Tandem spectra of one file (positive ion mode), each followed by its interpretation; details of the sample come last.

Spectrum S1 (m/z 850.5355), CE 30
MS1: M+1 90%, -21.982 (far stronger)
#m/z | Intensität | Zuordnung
667.4699 | 1000 | 
146.9817 | 463 | C2H5NaO4P+
184.0739 | 341 | 
791.4664 | 197 | 
378.7903 | 105 | 
675.6940 | 96 | 
257.7192 | 93 | 
563.6395 | 83 | 
Result: Likely formula C48H78NO8P ([M+Na]+, ion C48H78NNaO8P+). Class: Glycerophospholipids. It comes off at 7.8 min.

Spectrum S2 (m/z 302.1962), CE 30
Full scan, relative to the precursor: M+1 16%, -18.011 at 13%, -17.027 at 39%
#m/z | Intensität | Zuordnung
99.0437 | 1000 | C5H7O2+
106.9281 | 952 | 
267.1237 | 946 | 
123.0801 | 943 | C8H11O+ (C7H17NO4 lost)
Result: The ion is C15H28NO5+. It comes off at 7.8 min.

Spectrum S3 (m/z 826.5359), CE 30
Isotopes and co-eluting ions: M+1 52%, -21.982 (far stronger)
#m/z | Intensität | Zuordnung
643.4691 | 1000 | 
184.0733 | 978 | 
146.9817 | 672 | C2H5NaO4P+
767.4640 | 269 | 
621.4888 | 134 | 
826.5441 | 126 | C46H78NNaO8P+ (precursor)
644.4736 | 106 | 
101.0804 | 55 | 
289.7134 | 49 | 
185.0772 | 47 | 
93.0698 | 41 | C7H9+
Result: The ion is C46H78NNaO8P+. Class: Glycerophospholipids. It comes off at 7.8 min.

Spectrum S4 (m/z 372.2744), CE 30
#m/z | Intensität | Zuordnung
88.1121 | 1000 | C5H14N+
102.1282 | 402 | C6H16N+
120.0715 | 389 | 
252.8515 | 328 | 
217.7878 | 300 | 
Result: The ion is C20H38NO5+. It comes off at 7.8 min.
Ranked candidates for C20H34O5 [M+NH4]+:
  PGD1, CCCCCC(O)C=CC1C(=O)CC(O)C1CCCCCCC(=O)O, p=0.26
  alprostadil, CCCCCC(O)C=CC1C(O)CC(=O)C1CCCCCCC(=O)O, p=0.04
  other, p=0.70

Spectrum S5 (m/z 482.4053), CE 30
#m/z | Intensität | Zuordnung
89.0595 | 1000 | 
133.0858 | 637 | 
283.1744 | 328 | C12H27O7+ (C13H29N lost)
88.1120 | 296 | 
101.1190 | 209 | 
92.1299 | 208 | 
Result: The ion is C25H56NO7+. Class: Organooxygen compounds. It comes off at 7.8 min.

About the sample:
Sample origin: Caenorhabditis elegans
Instrument: Thermo Orbitrap ID-X Tribrid
Material: whole worms (day 1 adults)
Method: positive mode lipidomics, C18
Medium: NGM plates with OP50, 51 mM NaCl
Genotype: osm-8(dr170) mutant
Time: day 1 adult
This injection: sample source: C.Elegans tissue
Dataset: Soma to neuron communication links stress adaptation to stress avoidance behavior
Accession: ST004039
